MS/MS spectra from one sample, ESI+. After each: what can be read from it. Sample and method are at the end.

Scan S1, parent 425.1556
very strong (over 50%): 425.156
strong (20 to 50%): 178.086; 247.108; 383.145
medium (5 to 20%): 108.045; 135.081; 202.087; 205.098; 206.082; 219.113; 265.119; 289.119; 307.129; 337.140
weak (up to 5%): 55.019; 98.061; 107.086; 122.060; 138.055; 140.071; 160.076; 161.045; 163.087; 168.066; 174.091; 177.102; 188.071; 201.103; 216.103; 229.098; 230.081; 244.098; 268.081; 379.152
Tentative composition C19H25N2O9+. Confidence 0.64. Collision energy 27.5.
Annotated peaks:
- 425.156 C19H25N2O9+ (precursor)
- 383.145 C17H23N2O8+
- 379.152 C18H23N2O7+
- 337.140 C16H21N2O6+
- 289.119 C15H17N2O4+
- 265.119 C13H17N2O4+
- 247.108 C13H15N2O3+
- 244.098 C14H14NO3+
- 230.081 C13H12NO3+
- 229.098 C13H13N2O2+
- 219.113 C12H15N2O2+
- 216.103 C13H14NO2+
- 206.082 C11H12NO3+
- 205.098 C11H13N2O2+
- 202.087 C12H12NO2+
- 201.103 C12H13N2O+
- 188.071 C11H10NO2+
- 178.086 C10H12NO2+
- 177.102 C10H13N2O+
- 174.091 C11H12NO+
- 168.066 C8H10NO3+
- 163.087 C9H11N2O+
- 161.045 C6H9O5+
- 160.076 C10H10NO+
- 140.071 C7H10NO2+
- 138.055 C7H8NO2+
- 135.081 C9H11O+
- 122.060 C7H8NO+
- 108.045 C6H6NO+
- 107.086 C8H11+
- 98.061 C5H8NO+
- 55.019 C3H3O+

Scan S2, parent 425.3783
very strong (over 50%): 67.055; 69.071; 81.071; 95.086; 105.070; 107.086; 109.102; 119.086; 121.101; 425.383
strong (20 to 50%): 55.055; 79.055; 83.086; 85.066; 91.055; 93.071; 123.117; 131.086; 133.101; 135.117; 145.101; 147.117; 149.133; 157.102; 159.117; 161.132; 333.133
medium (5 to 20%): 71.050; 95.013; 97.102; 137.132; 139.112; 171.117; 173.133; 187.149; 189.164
Putatively Protopanaxadiol (C30H52O3, [M+H-2H2O]+): CC(C)=CCCC(C)(O)C1CCC2(C)C1C(O)CC1C3(C)CCC(O)C(C)(C)C3CCC12C. Collision energy 27.5.
Annotated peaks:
- 425.383 C30H49O+ (precursor)
- 189.164 C14H21+
- 187.149 C14H19+
- 173.133 C13H17+
- 171.117 C13H15+
- 161.132 C12H17+
- 159.117 C12H15+
- 149.133 C11H17+
- 147.117 C11H15+
- 145.101 C11H13+
- 137.132 C10H17+
- 135.117 C10H15+
- 133.101 C10H13+
- 131.086 C10H11+
- 123.117 C9H15+
- 121.101 C9H13+
- 119.086 C9H11+
- 109.102 C8H13+
- 107.086 C8H11+
- 105.070 C8H9+
- 97.102 C7H13+
- 95.086 C7H11+
- 93.071 C7H9+
- 91.055 C7H7+
- 83.086 C6H11+ (*CCC=C(C)C)
- 81.071 C6H9+
- 79.055 C6H7+
- 69.071 C5H9+ (*CC=C(C)C)
- 67.055 C5H7+
- 55.055 C4H7+ (*C=C(C)C)

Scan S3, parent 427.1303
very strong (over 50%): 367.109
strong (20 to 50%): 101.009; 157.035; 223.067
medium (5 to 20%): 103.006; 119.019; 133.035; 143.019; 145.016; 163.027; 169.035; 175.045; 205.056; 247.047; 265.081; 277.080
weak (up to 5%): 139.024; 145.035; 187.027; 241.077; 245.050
No confident match or formula. Collision energy 27.5.

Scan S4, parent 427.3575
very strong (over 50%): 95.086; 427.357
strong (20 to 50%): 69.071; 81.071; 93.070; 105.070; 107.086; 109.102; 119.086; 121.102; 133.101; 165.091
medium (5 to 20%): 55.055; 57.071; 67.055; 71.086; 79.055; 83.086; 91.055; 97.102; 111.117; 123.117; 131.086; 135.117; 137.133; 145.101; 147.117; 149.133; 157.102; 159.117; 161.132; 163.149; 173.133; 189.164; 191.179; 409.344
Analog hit: Dipterocarpol | CC(C)=CCCC(C)(O)C1CCC2(C)C1CCC1C3(C)CCC(=O)C(C)(C)C3CCC12C | [M+H-H2O]+ | delta +1.9793 | +O -CH2. 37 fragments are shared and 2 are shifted. Ion formula C29H47O2+. Collision energy 27.5.
Annotated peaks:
- 427.357 C29H47O2+ (precursor)
- 191.179 C14H23+
- 189.164 C14H21+
- 173.133 C13H17+
- 165.091 C10H13O2+
- 163.149 C12H19+
- 161.132 C12H17+
- 159.117 C12H15+
- 149.133 C11H17+
- 147.117 C11H15+
- 145.101 C11H13+
- 137.133 C10H17+
- 135.117 C10H15+
- 133.101 C10H13+
- 131.086 C10H11+
- 123.117 C9H15+
- 121.102 C9H13+
- 119.086 C9H11+
- 109.102 C8H13+
- 107.086 C8H11+
- 105.070 C8H9+
- 97.102 C7H13+
- 95.086 C7H11+
- 93.070 C7H9+
- 91.055 C7H7+
- 83.086 C6H11+
- 81.071 C6H9+
- 79.055 C6H7+
- 69.071 C5H9+
- 67.055 C5H7+
- 57.071 C4H9+
- 55.055 C4H7+

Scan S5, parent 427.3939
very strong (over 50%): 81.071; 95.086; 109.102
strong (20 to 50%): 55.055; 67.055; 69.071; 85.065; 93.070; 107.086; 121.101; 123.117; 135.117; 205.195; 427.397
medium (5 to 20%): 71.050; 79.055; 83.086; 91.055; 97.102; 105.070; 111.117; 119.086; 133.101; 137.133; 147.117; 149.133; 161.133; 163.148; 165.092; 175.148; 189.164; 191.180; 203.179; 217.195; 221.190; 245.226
Ion C30H51O+, likely [M+H]+ of C30H50O; structure open. Likely class: Prenol lipids. Confidence 0.94. Collision energy 27.5.
Annotated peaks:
- 427.397 C30H51O+ (precursor)
- 221.190 C15H25O+
- 217.195 C16H25+
- 205.195 C15H25+
- 191.180 C14H23+
- 189.164 C14H21+
- 175.148 C13H19+
- 163.148 C12H19+
- 161.133 C12H17+
- 149.133 C11H17+
- 147.117 C11H15+
- 137.133 C10H17+
- 135.117 C10H15+
- 133.101 C10H13+
- 123.117 C9H15+
- 121.101 C9H13+
- 119.086 C9H11+
- 111.117 C8H15+
- 109.102 C8H13+
- 107.086 C8H11+
- 105.070 C8H9+
- 97.102 C7H13+
- 95.086 C7H11+
- 93.070 C7H9+
- 91.055 C7H7+
- 85.065 C5H9O+
- 83.086 C6H11+
- 81.071 C6H9+
- 79.055 C6H7+
- 71.050 C4H7O+
- 69.071 C5H9+
- 67.055 C5H7+
- 55.055 C4H7+
Ranked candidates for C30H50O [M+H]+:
- Friedelin, CC1C(=O)CCC2C1(C)CCC1C2(C)CCC2(C)C3CC(C)(C)CCC3(C)CCC12C 48%
- Germanicol, CC1(C)C=C2C3CCC4C5(C)CCC(O)C(C)(C)C5CCC4(C)C3(C)CCC2(C)CC1 8%
- CC1C(=O)CCC2C1(C)CCC1(C)C3(C)CCC4(C)CCC(C)(C)CC4C3CCC21C 5%
- CC1CC(C)(C)CC2C1CCC1(C)C3CCC4(C)C(C)C(=O)CCC4C3(C)CCC21C 3%
- other 36%

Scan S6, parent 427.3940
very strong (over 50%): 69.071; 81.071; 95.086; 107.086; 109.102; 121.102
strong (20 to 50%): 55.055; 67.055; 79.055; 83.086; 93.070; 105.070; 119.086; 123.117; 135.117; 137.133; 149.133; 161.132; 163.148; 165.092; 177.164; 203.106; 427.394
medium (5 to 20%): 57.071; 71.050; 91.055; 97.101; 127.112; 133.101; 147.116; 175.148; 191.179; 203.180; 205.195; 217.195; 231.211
Ion C30H51O+, likely [M+H]+ of C30H50O; structure open. Likely class: Prenol lipids. Confidence 0.94. Collision energy 27.5.
Annotated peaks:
- 427.394 C30H51O+ (precursor)
- 231.211 C17H27+
- 217.195 C16H25+
- 205.195 C15H25+
- 203.180 C15H23+
- 191.179 C14H23+
- 177.164 C13H21+
- 175.148 C13H19+
- 163.148 C12H19+
- 161.132 C12H17+
- 149.133 C11H17+
- 147.116 C11H15+
- 137.133 C10H17+
- 135.117 C10H15+
- 133.101 C10H13+
- 127.112 C8H15O+
- 123.117 C9H15+
- 121.102 C9H13+
- 119.086 C9H11+
- 109.102 C8H13+
- 107.086 C8H11+
- 105.070 C8H9+
- 97.101 C7H13+
- 95.086 C7H11+
- 93.070 C7H9+
- 91.055 C7H7+
- 83.086 C6H11+
- 81.071 C6H9+
- 79.055 C6H7+
- 71.050 C4H7O+
- 69.071 C5H9+
- 67.055 C5H7+
- 57.071 C4H9+
- 55.055 C4H7+
Ranked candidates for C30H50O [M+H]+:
- Friedelin, CC1C(=O)CCC2C1(C)CCC1C2(C)CCC2(C)C3CC(C)(C)CCC3(C)CCC12C 48%
- Germanicol, CC1(C)C=C2C3CCC4C5(C)CCC(O)C(C)(C)C5CCC4(C)C3(C)CCC2(C)CC1 8%
- CC1C(=O)CCC2C1(C)CCC1(C)C3(C)CCC4(C)CCC(C)(C)CC4C3CCC21C 5%
- CC1CC(C)(C)CC2C1CCC1(C)C3CCC4(C)C(C)C(=O)CCC4C3(C)CCC21C 3%
- other 36%

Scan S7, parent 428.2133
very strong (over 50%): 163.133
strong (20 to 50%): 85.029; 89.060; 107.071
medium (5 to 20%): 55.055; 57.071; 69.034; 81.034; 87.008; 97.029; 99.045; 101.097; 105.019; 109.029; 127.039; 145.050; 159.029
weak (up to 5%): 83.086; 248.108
Ion C17H34NO11+, likely [M+NH4]+ of C17H30O11; structure open. Likely class: Organooxygen compounds. Confidence 0.97. Collision energy 27.5.
Annotated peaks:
- 163.133 C8H19O3+
- 159.029 C6H7O5+
- 145.050 C6H9O4+
- 127.039 C6H7O3+
- 109.029 C6H5O2+
- 107.071 C4H11O3+
- 105.019 C3H5O4+
- 101.097 C6H13O+
- 99.045 C5H7O2+
- 97.029 C5H5O2+
- 89.060 C4H9O2+
- 87.008 C3H3O3+
- 85.029 C4H5O2+
- 83.086 C6H11+
- 81.034 C5H5O+
- 69.034 C4H5O+
- 57.071 C4H9+
- 55.055 C4H7+
Ranked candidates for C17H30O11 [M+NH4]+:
- CCCCOCCOCCOC1OC(COC(=O)CC(=O)O)C(O)C(O)C1O (in silico) 22%
- other 78%

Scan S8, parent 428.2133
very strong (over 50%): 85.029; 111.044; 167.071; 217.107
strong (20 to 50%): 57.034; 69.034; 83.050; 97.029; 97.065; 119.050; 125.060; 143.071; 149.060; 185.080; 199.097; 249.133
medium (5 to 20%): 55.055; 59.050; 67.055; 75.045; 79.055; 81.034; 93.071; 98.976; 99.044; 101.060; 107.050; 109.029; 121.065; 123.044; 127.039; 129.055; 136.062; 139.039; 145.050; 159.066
Ion C17H34NO11+, likely [M+NH4]+ of C17H30O11; structure open. Likely class: Organooxygen compounds. Confidence 0.98. Collision energy 27.5.
Annotated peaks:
- 249.133 C11H21O6+
- 217.107 C10H17O5+
- 199.097 C10H15O4+
- 185.080 C9H13O4+
- 167.071 C9H11O3+
- 159.066 C7H11O4+
- 149.060 C9H9O2+
- 145.050 C6H9O4+
- 143.071 C7H11O3+
- 139.039 C7H7O3+
- 129.055 C6H9O3+
- 127.039 C6H7O3+
- 125.060 C7H9O2+
- 123.044 C7H7O2+
- 121.065 C8H9O+
- 119.050 C8H7O+
- 111.044 C6H7O2+
- 109.029 C6H5O2+
- 107.050 C7H7O+
- 101.060 C5H9O2+
- 99.044 C5H7O2+
- 97.065 C6H9O+
- 97.029 C5H5O2+
- 93.071 C7H9+
- 85.029 C4H5O2+
- 83.050 C5H7O+
- 81.034 C5H5O+
- 79.055 C6H7+
- 75.045 C3H7O2+
- 69.034 C4H5O+
- 67.055 C5H7+
- 59.050 C3H7O+
- 57.034 C3H5O+
- 55.055 C4H7+

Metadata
Species named by the depositors: Euonymus alatus
Acquired on: Q Exactive
Data set: Reference metabolome of Euonymus alatus, several tissues, redundant spectra removed
